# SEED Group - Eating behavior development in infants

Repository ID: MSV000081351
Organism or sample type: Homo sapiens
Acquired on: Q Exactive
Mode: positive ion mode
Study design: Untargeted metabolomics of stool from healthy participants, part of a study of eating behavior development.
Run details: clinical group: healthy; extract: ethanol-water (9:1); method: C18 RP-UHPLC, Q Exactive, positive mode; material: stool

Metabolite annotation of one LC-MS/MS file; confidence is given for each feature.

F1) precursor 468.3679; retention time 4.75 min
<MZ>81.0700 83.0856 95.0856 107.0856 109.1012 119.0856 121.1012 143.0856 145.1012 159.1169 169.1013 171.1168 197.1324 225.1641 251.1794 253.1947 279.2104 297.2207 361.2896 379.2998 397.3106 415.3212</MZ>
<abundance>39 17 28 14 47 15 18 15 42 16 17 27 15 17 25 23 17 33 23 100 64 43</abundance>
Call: Main product ions: 415.3212 C27H43O3+, 397.3106 C27H41O2+, 379.2998 C27H39O+, 145.1012 C11H13+, 109.1012 C8H13+, 81.0700 C6H9+. Ion C27H50NO5+, likely [M+NH4]+ of C27H46O5; structure open. Likely class: Steroids and steroid derivatives. Confidence 0.93.

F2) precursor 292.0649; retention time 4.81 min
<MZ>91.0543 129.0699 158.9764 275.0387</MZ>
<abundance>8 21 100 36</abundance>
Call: Neutral losses: H3N (ammonia) to 275.0387. Diagnostic: 91.0543 benzyl/tropylium. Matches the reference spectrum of Norsertraline. Formula C16H15Cl2N, ion [M+H]+, structure NC1CCC(c2ccc(Cl)c(Cl)c2)c2ccccc21. Belongs to Tetralins.

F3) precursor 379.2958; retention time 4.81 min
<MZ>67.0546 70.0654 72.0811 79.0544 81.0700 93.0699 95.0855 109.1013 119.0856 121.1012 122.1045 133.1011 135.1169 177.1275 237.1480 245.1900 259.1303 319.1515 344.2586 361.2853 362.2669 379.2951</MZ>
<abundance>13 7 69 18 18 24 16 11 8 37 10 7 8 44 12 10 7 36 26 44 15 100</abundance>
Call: Assigned ions: 361.2853 C22H37N2O2+, 344.2586 C22H34NO2+, 177.1275 C12H17O+, 72.0811 C4H10N+. The ion is C22H39N2O3+. Confidence 0.98.

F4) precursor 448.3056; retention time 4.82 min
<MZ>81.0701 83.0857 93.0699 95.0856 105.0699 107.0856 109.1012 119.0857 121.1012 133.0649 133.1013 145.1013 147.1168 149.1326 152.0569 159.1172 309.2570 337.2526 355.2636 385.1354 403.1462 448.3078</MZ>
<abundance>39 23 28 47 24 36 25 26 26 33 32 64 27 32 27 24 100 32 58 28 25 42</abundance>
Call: Best ion formula, uncertain: C26H42NO5+. This ion alone may not settle the call. Confidence 0.85.

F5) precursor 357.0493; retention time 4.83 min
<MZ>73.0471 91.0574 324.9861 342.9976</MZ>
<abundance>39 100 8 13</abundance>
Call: No annotation.

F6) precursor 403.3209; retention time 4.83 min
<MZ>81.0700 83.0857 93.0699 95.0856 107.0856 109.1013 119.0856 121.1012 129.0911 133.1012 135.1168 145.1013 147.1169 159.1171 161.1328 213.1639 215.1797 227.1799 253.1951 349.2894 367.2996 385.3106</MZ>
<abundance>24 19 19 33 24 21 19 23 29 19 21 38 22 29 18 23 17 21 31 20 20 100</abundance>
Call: Precursor ion composition C26H43O3+; no structure assigned.

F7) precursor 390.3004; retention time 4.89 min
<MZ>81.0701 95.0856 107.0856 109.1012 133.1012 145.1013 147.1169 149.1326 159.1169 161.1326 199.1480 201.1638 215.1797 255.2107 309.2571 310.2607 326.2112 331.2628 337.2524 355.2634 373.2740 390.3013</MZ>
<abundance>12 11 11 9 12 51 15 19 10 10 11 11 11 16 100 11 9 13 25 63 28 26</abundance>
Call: Main product ions: 373.2740 C24H37O3+, 355.2634 C24H35O2+, 309.2571 C23H33+, 145.1013 C11H13+. The ion is C24H40NO3+. Likely class: Steroids and steroid derivatives. Confidence 0.98.

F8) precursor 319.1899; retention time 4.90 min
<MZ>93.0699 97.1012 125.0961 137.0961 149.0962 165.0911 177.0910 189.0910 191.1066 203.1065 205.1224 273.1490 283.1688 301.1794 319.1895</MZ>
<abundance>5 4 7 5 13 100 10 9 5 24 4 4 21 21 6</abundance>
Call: Peaks explained: 301.1794 C19H25O3+, 283.1688 C19H23O2+, 203.1065 C13H15O2+, 177.0910 C11H13O2+, 165.0911 C10H13O2+, 149.0962 C10H13O+. The ion is C19H27O4+. Confidence 1.00.
